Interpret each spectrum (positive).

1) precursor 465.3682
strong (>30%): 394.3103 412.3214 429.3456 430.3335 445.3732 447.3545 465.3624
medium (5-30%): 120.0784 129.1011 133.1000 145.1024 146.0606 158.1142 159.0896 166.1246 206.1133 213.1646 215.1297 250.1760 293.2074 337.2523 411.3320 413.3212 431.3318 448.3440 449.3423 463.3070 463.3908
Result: Composition C27H49N2O4+; not identified further. Retention 330 s.
Possible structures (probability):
1,3-diaminopropane-CA, CC(CCC(=O)NCCCN)C1CCC2C3C(O)CC4CC(O)CCC4(C)C3CC(O)C12C as [M+H]+ (0.15)
CC(CCC(=O)NC1CC1)C1CCC2C3C(O)CC4CC(O)CCC4(C)C3CC(O)C12C as [M+NH4]+ (0.13)
C=CCNC(=O)CCC(C)C1CCC2C3C(O)CC4CC(O)CCC4(C)C3CC(O)C12C as [M+NH4]+ (0.09)
CC(=O)CNC(=O)CCC(C)C1CCC2C3C(O)CC4CC(O)CCC4(C)C3CCC12C as [M+NH4]+ (0.08)
CC(CCC(=O)NCCCN)C1CCC2C3C(O)C(O)C4CC(O)CCC4(C)C3CCC12C as [M+H]+ (in silico) (0.03)
none of these (0.52)
Peak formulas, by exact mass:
133.1000 C10H13+
159.0896 C10H11N2+
215.1297 C14H17NO+•
293.2074 C18H29O3+
337.2523 C24H33O+
394.3103 C27H40NO+ loss of H9NO3
412.3214 C27H42NO2+ loss of 2 H2O + NH3
429.3456 C27H45N2O2+ loss of 2 H2O
447.3545 C27H47N2O3+ loss of H2O
465.3624 precursor

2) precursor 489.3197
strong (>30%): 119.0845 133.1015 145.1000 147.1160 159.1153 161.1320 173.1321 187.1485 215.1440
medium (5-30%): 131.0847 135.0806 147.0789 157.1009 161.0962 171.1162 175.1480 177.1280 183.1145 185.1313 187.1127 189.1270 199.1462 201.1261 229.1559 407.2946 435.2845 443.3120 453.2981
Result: Composition C29H45O6+; not identified further. Retention 343 s.
Possible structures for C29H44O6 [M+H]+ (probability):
CC1(C)CCC2(C(=O)O)CCC3=C(CCC4C3(C)CCC3C4(C)CC(O)C(O)C3(C)C(=O)O)C2C1 (0.15)
none of these (0.85)
Peak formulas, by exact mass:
119.0845 C9H11+
131.0847 C10H11+
133.1015 C10H13+
135.0806 C9H11O+
145.1000 C11H13+
147.0789 C10H11O+
147.1160 C11H15+
157.1009 C12H13+
159.1153 C12H15+
161.0962 C11H13O+
161.1320 C12H17+
171.1162 C13H15+
173.1321 C13H17+
175.1480 C13H19+
183.1145 C14H15+
185.1313 C14H17+
187.1485 C14H19+
189.1270 C13H17O+
199.1462 C15H19+
201.1261 C14H17O+
229.1559 C16H21O+
407.2946 C28H39O2+ loss of CH6O4
435.2845 C29H39O3+ loss of 3 H2O
443.3120 C28H43O4+ loss of CH2O2
453.2981 C29H41O4+ loss of 2 H2O

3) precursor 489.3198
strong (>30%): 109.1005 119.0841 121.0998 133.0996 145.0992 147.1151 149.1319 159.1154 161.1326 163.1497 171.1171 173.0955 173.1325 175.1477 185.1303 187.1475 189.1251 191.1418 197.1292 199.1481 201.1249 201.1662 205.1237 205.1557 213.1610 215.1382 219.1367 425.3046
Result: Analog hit: Bridgesigenin A | CC1(CO)CC2C3=CCC4C5(C)CCC(O)C(C)(C)C5CCC4(C)C3(C)C3CC2(CC1O)C(=O)O3 | [M+H]+ | delta +1.9793 | +O -CH2. (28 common, 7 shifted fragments) Formula C29H44O6, [M+H]+. The scaffold is a hypothesis. Retention 344 s.
Peak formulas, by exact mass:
109.1005 C8H13+
119.0841 C9H11+
121.0998 C9H13+
133.0996 C10H13+
145.0992 C11H13+
147.1151 C11H15+
149.1319 C11H17+
159.1154 C12H15+
161.1326 C12H17+
171.1171 C13H15+
173.0955 C12H13O+
173.1325 C13H17+
175.1477 C13H19+
185.1303 C14H17+
187.1475 C14H19+
189.1251 C13H17O+
191.1418 C13H19O+
199.1481 C15H19+
201.1249 C14H17O+
213.1610 C16H21+
219.1367 C14H19O2+
425.3046 C28H41O3+ loss of CH2O2 + H2O

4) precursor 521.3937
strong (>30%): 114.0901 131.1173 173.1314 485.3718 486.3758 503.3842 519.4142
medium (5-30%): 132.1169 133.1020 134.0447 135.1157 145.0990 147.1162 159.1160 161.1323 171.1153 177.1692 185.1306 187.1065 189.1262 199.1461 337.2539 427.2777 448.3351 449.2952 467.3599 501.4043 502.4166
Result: Ion C30H53N2O5+, likely [M+H]+ of C30H52N2O5; structure open. Likely class: Steroids and steroid derivatives. Retention 346 s.
Possible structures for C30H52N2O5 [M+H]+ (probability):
CC(=O)NCCCCNC(=O)CCC(C)C1CCC2C3C(O)C(O)C4CC(O)CCC4(C)C3CCC12C (in silico) (0.14)
CC(=O)NCCCCNC1CCC2(C)C(C1)CC(O)C1C2CC(O)C2(C)C(C(C)CCC(=O)O)CCC12 (0.06)
none of these (0.80)
Peak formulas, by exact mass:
114.0901 C6H12NO+
131.1173 C6H15N2O+
134.0447 C4H8NO4+
135.1157 C10H15+
147.1162 C11H15+
159.1160 C12H15+
161.1323 C12H17+
171.1153 C13H15+
173.1314 C13H17+
185.1306 C14H17+
187.1065 C8H15N2O3+
189.1262 C13H17O+
199.1461 C15H19+
449.2952 C25H41N2O5+ loss of C5H12
467.3599 C30H47N2O2+ loss of 3 H2O
485.3718 C30H49N2O3+ loss of 2 H2O
486.3758 C30H50N2O3+•
503.3842 C30H51N2O4+ loss of H2O

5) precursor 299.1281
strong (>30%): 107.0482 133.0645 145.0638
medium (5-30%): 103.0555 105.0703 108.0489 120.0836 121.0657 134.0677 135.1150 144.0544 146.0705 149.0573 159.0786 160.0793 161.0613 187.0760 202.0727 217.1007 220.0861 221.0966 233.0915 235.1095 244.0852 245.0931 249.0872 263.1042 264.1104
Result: C18H18O4, [M+H]+: Enterolactone or an isomer (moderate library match). O=C1OCC(Cc2cccc(O)c2)C1Cc1cccc(O)c1. Retention 350 s.
Peak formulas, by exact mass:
105.0703 C8H9+
107.0482 C7H7O+
133.0645 C9H9O+
145.0638 C10H9O+
159.0786 C11H11O+
217.1007 C17H13+ loss of CH6O4
235.1095 C17H15O+ loss of CH2O2 + H2O
245.0931 C18H13O+ loss of 3 H2O
263.1042 C18H15O2+ loss of 2 H2O

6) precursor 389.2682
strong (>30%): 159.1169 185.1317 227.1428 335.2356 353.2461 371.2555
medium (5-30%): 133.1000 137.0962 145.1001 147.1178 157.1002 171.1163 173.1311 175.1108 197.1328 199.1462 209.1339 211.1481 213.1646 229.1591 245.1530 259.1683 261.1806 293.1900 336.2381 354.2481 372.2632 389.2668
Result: Composition C24H37O4+; not identified further. Likely class: Steroids and steroid derivatives. Retention 356 s.
Peak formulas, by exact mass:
133.1000 C10H13+
137.0962 C9H13O+
145.1001 C11H13+
157.1002 C12H13+
159.1169 C12H15+
171.1163 C13H15+
173.1311 C13H17+
175.1108 C12H15O+
185.1317 C14H17+
197.1328 C15H17+
199.1462 C15H19+
211.1481 C16H19+
227.1428 C16H19O+
229.1591 C16H21O+
245.1530 C16H21O2+
259.1683 C17H23O2+
293.1900 C21H25O+ loss of C3H12O3
335.2356 C24H31O+ loss of 3 H2O
353.2461 C24H33O2+ loss of 2 H2O
371.2555 C24H35O3+ loss of H2O
372.2632 C24H36O3+•
389.2668 precursor

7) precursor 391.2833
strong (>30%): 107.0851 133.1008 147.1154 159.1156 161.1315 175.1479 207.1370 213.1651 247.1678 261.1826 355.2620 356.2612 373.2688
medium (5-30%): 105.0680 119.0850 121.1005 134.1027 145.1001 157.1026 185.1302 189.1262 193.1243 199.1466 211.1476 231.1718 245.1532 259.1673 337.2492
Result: Ion C24H39O4+, likely [M+H]+ of C24H38O4; structure open. Likely class: Steroids and steroid derivatives. Retention 361 s.
Possible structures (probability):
CC(CCC(=O)O)C1CCC2C3CC(=O)C4CC(O)CCC4(C)C3CCC12C as [M+H]+ (0.16)
3beta,7beta-Dihydroxychol-5-en-24-oic Acid, CC(CCC(=O)O)C1CCC2C3C(O)C=C4CC(O)CCC4(C)C3CCC12C as [M+H]+ (0.06)
Muricholic acid, CC(CCC(=O)O)C1CCC2C3C(O)C(O)C4CC(O)CCC4(C)C3CCC12C as [M+H-H2O]+ (0.04)
12alpha-hydroxy-3-oxo-5beta-cholan-24-oate, CC(CCC(=O)O)C1CCC2C3CCC4CC(=O)CCC4(C)C3CC(O)C12C as [M+H]+ (0.04)
none of these (0.70)
Peak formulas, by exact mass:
107.0851 C8H11+
119.0850 C9H11+
121.1005 C9H13+
133.1008 C10H13+
145.1001 C11H13+
147.1154 C11H15+
159.1156 C12H15+
161.1315 C12H17+
175.1479 C13H19+
185.1302 C14H17+
189.1262 C13H17O+
199.1466 C15H19+
207.1370 C13H19O2+
211.1476 C16H19+
231.1718 C16H23O+
245.1532 C16H21O2+
247.1678 C16H23O2+
259.1673 C17H23O2+
261.1826 C17H25O2+
337.2492 C24H33O+ loss of 3 H2O
355.2620 C24H35O2+ loss of 2 H2O

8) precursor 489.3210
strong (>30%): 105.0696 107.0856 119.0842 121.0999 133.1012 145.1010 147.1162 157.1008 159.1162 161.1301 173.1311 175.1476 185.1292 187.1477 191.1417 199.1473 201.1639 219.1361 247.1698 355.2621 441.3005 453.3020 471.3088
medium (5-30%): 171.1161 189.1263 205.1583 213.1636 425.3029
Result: Composition C29H45O6+; not identified further. Retention 370 s.
Possible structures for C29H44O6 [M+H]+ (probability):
CC1(C)CCC2(C(=O)O)CCC3=C(CCC4C3(C)CCC3C4(C)CC(O)C(O)C3(C)C(=O)O)C2C1 (0.20)
none of these (0.80)
Peak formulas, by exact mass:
105.0696 C8H9+
107.0856 C8H11+
119.0842 C9H11+
121.0999 C9H13+
133.1012 C10H13+
145.1010 C11H13+
147.1162 C11H15+
157.1008 C12H13+
159.1162 C12H15+
171.1161 C13H15+
173.1311 C13H17+
175.1476 C13H19+
187.1477 C14H19+
189.1263 C13H17O+
191.1417 C13H19O+
199.1473 C15H19+
201.1639 C15H21+
205.1583 C14H21O+
213.1636 C16H21+
219.1361 C14H19O2+
247.1698 C16H23O2+
355.2621 C24H35O2+
425.3029 C28H41O3+ loss of CH2O2 + H2O
441.3005 C28H41O4+ loss of CH4O2
471.3088 C29H43O5+ loss of H2O

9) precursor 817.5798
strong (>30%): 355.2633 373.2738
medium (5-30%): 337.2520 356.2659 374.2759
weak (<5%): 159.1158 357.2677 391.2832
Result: Composition C48H81O10+; not identified further. Likely class: Steroids and steroid derivatives. Retention 372 s.
Possible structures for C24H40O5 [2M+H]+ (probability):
cholic acid, CC(CCC(=O)O)C1CCC2C3C(O)CC4CC(O)CCC4(C)C3CC(O)C12C (0.30)
none of these (0.70)
Peak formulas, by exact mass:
159.1158 C12H15+
337.2520 C24H33O+
355.2633 C24H35O2+
373.2738 C24H37O3+

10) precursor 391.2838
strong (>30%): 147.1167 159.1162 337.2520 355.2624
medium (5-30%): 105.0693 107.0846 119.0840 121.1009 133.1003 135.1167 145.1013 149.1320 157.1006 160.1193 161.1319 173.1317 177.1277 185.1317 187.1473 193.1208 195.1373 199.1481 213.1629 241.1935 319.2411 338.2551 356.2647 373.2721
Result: Composition C24H39O4+; not identified further. Retention 372 s.
Peak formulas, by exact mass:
105.0693 C8H9+
107.0846 C8H11+
119.0840 C9H11+
121.1009 C9H13+
133.1003 C10H13+
135.1167 C10H15+
145.1013 C11H13+
147.1167 C11H15+
149.1320 C11H17+
157.1006 C12H13+
159.1162 C12H15+
161.1319 C12H17+
173.1317 C13H17+
177.1277 C12H17O+
185.1317 C14H17+
187.1473 C14H19+
193.1208 C12H17O2+
195.1373 C12H19O2+
199.1481 C15H19+
213.1629 C16H21+
241.1935 C18H25+
319.2411 C24H31+ loss of H8O4
337.2520 C24H33O+ loss of 3 H2O
355.2624 C24H35O2+ loss of 2 H2O
373.2721 C24H37O3+ loss of H2O

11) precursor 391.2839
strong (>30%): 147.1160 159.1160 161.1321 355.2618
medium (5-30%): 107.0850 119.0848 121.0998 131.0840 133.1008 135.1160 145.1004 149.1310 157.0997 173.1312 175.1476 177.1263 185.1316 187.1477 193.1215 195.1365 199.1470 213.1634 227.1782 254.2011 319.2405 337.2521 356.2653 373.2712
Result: Composition C24H39O4+; not identified further. Retention 374 s.
Peak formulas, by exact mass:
107.0850 C8H11+
119.0848 C9H11+
121.0998 C9H13+
131.0840 C10H11+
133.1008 C10H13+
135.1160 C10H15+
145.1004 C11H13+
147.1160 C11H15+
149.1310 C11H17+
157.0997 C12H13+
159.1160 C12H15+
161.1321 C12H17+
173.1312 C13H17+
175.1476 C13H19+
177.1263 C12H17O+
185.1316 C14H17+
187.1477 C14H19+
193.1215 C12H17O2+
195.1365 C12H19O2+
199.1470 C15H19+
213.1634 C16H21+
227.1782 C17H23+
254.2011 C19H26+•
319.2405 C24H31+ loss of H8O4
337.2521 C24H33O+ loss of 3 H2O
355.2618 C24H35O2+ loss of 2 H2O
373.2712 C24H37O3+ loss of H2O

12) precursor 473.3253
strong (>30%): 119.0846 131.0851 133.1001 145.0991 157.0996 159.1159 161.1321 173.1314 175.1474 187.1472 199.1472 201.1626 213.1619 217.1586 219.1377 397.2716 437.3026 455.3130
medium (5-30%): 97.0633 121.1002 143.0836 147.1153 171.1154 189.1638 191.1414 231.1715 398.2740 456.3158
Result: Composition C29H45O5+; not identified further. Retention 394 s.
Peak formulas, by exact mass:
97.0633 C6H9O+
119.0846 C9H11+
121.1002 C9H13+
131.0851 C10H11+
133.1001 C10H13+
143.0836 C11H11+
147.1153 C11H15+
157.0996 C12H13+
159.1159 C12H15+
161.1321 C12H17+
171.1154 C13H15+
173.1314 C13H17+
175.1474 C13H19+
187.1472 C14H19+
189.1638 C14H21+
191.1414 C13H19O+
199.1472 C15H19+
201.1626 C15H21+
213.1619 C16H21+
217.1586 C15H21O+
219.1377 C14H19O2+
231.1715 C16H23O+
397.2716 C26H37O3+ loss of C3H8O2
437.3026 C29H41O3+ loss of 2 H2O
455.3130 C29H43O4+ loss of H2O

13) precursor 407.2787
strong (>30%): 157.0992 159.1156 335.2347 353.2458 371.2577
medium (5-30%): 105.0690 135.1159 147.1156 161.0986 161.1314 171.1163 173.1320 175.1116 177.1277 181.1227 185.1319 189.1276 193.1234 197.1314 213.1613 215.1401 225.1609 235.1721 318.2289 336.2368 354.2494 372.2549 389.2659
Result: Ion C24H39O5+, likely [M+H]+ of C24H38O5; structure open. Retention 397 s.
Possible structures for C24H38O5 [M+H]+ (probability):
CC(CCC(=O)O)C1CCC2C3C(=O)C(O)C4CC(O)CCC4(C)C3CCC12C (0.19)
none of these (0.81)
Peak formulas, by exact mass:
105.0690 C8H9+
135.1159 C10H15+
147.1156 C11H15+
157.0992 C12H13+
159.1156 C12H15+
161.1314 C12H17+
171.1163 C13H15+
173.1320 C13H17+
175.1116 C12H15O+
177.1277 C12H17O+
181.1227 C11H17O2+
185.1319 C14H17+
189.1276 C13H17O+
197.1314 C15H17+
213.1613 C16H21+
335.2347 C24H31O+ loss of H8O4
353.2458 C24H33O2+ loss of 3 H2O
371.2577 C24H35O3+ loss of 2 H2O
389.2659 C24H37O4+ loss of H2O

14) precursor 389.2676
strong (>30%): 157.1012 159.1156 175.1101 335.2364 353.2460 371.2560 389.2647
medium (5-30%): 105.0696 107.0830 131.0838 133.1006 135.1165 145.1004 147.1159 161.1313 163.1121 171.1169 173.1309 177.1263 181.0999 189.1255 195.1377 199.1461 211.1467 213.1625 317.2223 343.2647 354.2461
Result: Composition C24H37O4+; not identified further. Retention 404 s.
Peak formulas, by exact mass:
105.0696 C8H9+
131.0838 C10H11+
133.1006 C10H13+
135.1165 C10H15+
145.1004 C11H13+
147.1159 C11H15+
157.1012 C12H13+
159.1156 C12H15+
161.1313 C12H17+
163.1121 C11H15O+
171.1169 C13H15+
173.1309 C13H17+
175.1101 C12H15O+
177.1263 C12H17O+
181.0999 C14H13+
189.1255 C13H17O+
195.1377 C12H19O2+
199.1461 C15H19+
211.1467 C16H19+
213.1625 C16H21+
317.2223 C24H29+ loss of H8O4
335.2364 C24H31O+ loss of 3 H2O
353.2460 C24H33O2+ loss of 2 H2O
371.2560 C24H35O3+ loss of H2O
389.2647 precursor

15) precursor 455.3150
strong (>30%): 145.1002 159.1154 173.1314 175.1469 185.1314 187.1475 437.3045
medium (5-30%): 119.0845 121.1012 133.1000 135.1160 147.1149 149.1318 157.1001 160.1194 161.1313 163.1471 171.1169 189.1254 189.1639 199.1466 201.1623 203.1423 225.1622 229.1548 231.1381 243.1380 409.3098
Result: Composition C29H43O4+; not identified further. Retention 405 s.
Peak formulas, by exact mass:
119.0845 C9H11+
121.1012 C9H13+
133.1000 C10H13+
135.1160 C10H15+
145.1002 C11H13+
147.1149 C11H15+
149.1318 C11H17+
157.1001 C12H13+
159.1154 C12H15+
161.1313 C12H17+
163.1471 C12H19+
171.1169 C13H15+
173.1314 C13H17+
175.1469 C13H19+
185.1314 C14H17+
187.1475 C14H19+
189.1254 C13H17O+
189.1639 C14H21+
199.1466 C15H19+
201.1623 C15H21+
203.1423 C14H19O+
225.1622 C17H21+
231.1381 C15H19O2+
243.1380 C16H19O2+
409.3098 C28H41O2+ loss of CH2O2
437.3045 C29H41O3+ loss of H2O

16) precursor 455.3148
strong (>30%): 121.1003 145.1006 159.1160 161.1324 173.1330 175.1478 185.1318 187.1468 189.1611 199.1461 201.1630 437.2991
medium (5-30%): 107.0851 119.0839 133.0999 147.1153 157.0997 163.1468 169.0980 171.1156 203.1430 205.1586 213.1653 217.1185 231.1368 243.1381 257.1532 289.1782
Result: Composition C29H43O4+; not identified further. Retention 407 s.
Peak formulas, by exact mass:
107.0851 C8H11+
119.0839 C9H11+
121.1003 C9H13+
133.0999 C10H13+
145.1006 C11H13+
147.1153 C11H15+
157.0997 C12H13+
159.1160 C12H15+
161.1324 C12H17+
163.1468 C12H19+
171.1156 C13H15+
175.1478 C13H19+
185.1318 C14H17+
187.1468 C14H19+
199.1461 C15H19+
201.1630 C15H21+
203.1430 C14H19O+
205.1586 C14H21O+
231.1368 C15H19O2+
243.1381 C16H19O2+
257.1532 C17H21O2+
289.1782 C18H25O3+

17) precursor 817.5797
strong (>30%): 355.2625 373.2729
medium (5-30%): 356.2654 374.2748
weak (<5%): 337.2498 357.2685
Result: Composition C48H81O10+; not identified further. Likely class: Steroids and steroid derivatives. Retention 410 s.
Possible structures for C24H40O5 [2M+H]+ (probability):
cholic acid, CC(CCC(=O)O)C1CCC2C3C(O)CC4CC(O)CCC4(C)C3CC(O)C12C (0.30)
none of these (0.70)
Peak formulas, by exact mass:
337.2498 C24H33O+
355.2625 C24H35O2+
373.2729 C24H37O3+

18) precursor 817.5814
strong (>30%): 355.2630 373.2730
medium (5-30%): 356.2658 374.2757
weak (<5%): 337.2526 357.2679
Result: Composition C48H81O10+; not identified further. Retention 412 s.
Possible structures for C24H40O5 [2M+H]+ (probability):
cholic acid, CC(CCC(=O)O)C1CCC2C3C(O)CC4CC(O)CCC4(C)C3CC(O)C12C (0.30)
none of these (0.70)
Peak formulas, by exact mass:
337.2526 C24H33O+
355.2630 C24H35O2+
373.2730 C24H37O3+

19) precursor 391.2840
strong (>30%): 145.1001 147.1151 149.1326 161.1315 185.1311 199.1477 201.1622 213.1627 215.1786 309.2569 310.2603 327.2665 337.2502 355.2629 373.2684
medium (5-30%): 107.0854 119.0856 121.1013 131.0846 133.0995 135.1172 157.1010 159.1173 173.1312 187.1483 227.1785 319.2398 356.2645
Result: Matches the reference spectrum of 12-Ketolithocholic acid. Formula C24H38O4, ion [M+H]+, structure CC(CCC(=O)O)C1CCC2C3CCC4CC(O)CCC4(C)C3CC(=O)C12C. Retention 429 s.
Peak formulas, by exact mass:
107.0854 C8H11+
119.0856 C9H11+
121.1013 C9H13+
131.0846 C10H11+
133.0995 C10H13+
135.1172 C10H15+
145.1001 C11H13+
147.1151 C11H15+
149.1326 C11H17+
157.1010 C12H13+
161.1315 C12H17+
173.1312 C13H17+
185.1311 C14H17+
187.1483 C14H19+
199.1477 C15H19+
201.1622 C15H21+
213.1627 C16H21+
215.1786 C16H23+
227.1785 C17H23+
309.2569 C23H33+ loss of CH6O4
319.2398 C24H31+ loss of H8O4
327.2665 C23H35O+ loss of CH2O2 + H2O
337.2502 C24H33O+ loss of 3 H2O
355.2629 C24H35O2+ loss of 2 H2O

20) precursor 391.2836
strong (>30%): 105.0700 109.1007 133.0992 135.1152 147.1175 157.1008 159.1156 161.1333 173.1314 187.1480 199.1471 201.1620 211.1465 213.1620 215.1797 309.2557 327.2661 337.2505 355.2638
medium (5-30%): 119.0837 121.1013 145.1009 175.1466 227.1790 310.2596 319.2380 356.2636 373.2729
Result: [M+H]+ of 12-Ketolithocholic acid (C24H38O4); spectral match. CC(CCC(=O)O)C1CCC2C3CCC4CC(O)CCC4(C)C3CC(=O)C12C. Retention 429 s.
Peak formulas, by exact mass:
105.0700 C8H9+
109.1007 C8H13+
119.0837 C9H11+
121.1013 C9H13+
135.1152 C10H15+
145.1009 C11H13+
157.1008 C12H13+
159.1156 C12H15+
173.1314 C13H17+
175.1466 C13H19+
187.1480 C14H19+
199.1471 C15H19+
201.1620 C15H21+
211.1465 C16H19+
213.1620 C16H21+
215.1797 C16H23+
227.1790 C17H23+
309.2557 C23H33+ loss of CH6O4
319.2380 C24H31+ loss of H8O4
327.2661 C23H35O+ loss of CH2O2 + H2O
337.2505 C24H33O+ loss of 3 H2O
355.2638 C24H35O2+ loss of 2 H2O
373.2729 C24H37O3+ loss of H2O

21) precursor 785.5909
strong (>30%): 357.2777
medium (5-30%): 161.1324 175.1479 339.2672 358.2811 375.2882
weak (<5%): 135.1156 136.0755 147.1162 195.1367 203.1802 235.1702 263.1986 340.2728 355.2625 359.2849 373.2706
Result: Composition C48H81O8+; not identified further. Likely class: Steroids and steroid derivatives. Retention 430 s.
Possible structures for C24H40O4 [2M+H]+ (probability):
Deoxycholic acid, CC(CCC(=O)O)C1CCC2C3CCC4CC(O)CCC4(C)C3CC(O)C12C (0.30)
ChenoDeoxyCholic acid, CC(CCC(=O)O)C1CCC2C3C(O)CC4CC(O)CCC4(C)C3CCC12C (0.13)
Hyodeoxycholic acid, CC(CCC(=O)O)C1CCC2C3CC(O)C4CC(O)CCC4(C)C3CCC12C (0.05)
CC(CCC(=O)O)C1CCC2C3CCC4CC(O)CCC4(C)C3C(O)CC12C (0.04)
1beta,3alpha-Dihydroxy-5beta-cholan-24-oic Acid, CC(CCC(=O)O)C1CCC2C3CCC4CC(O)CC(O)C4(C)C3CCC12C (0.03)
none of these (0.45)
Peak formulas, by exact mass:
135.1156 C10H15+
161.1324 C12H17+
175.1479 C13H19+
339.2672 C24H35O+
355.2625 C24H35O2+
357.2777 C24H37O2+
373.2706 C24H37O3+
375.2882 C24H39O3+

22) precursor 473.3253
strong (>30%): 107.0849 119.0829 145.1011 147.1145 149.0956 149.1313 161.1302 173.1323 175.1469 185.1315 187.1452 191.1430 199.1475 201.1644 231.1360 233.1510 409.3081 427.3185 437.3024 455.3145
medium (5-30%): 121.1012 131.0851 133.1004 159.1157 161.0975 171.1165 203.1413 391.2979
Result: Ion C29H45O5+, likely [M+H]+ of C29H44O5; structure open. Retention 431 s.
Peak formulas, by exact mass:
107.0849 C8H11+
121.1012 C9H13+
131.0851 C10H11+
133.1004 C10H13+
145.1011 C11H13+
149.0956 C10H13O+
149.1313 C11H17+
159.1157 C12H15+
171.1165 C13H15+
173.1323 C13H17+
175.1469 C13H19+
185.1315 C14H17+
191.1430 C13H19O+
199.1475 C15H19+
203.1413 C14H19O+
231.1360 C15H19O2+
233.1510 C15H21O2+
391.2979 C28H39O+ loss of CH6O4
409.3081 C28H41O2+ loss of CH2O2 + H2O
427.3185 C28H43O3+ loss of CH2O2
437.3024 C29H41O3+ loss of 2 H2O
455.3145 C29H43O4+ loss of H2O

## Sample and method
Organism: Mus musculus
Acquired on: maXis
Preparation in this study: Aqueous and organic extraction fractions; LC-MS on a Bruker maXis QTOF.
Extract: aqueous
Data set: Mouse dataset
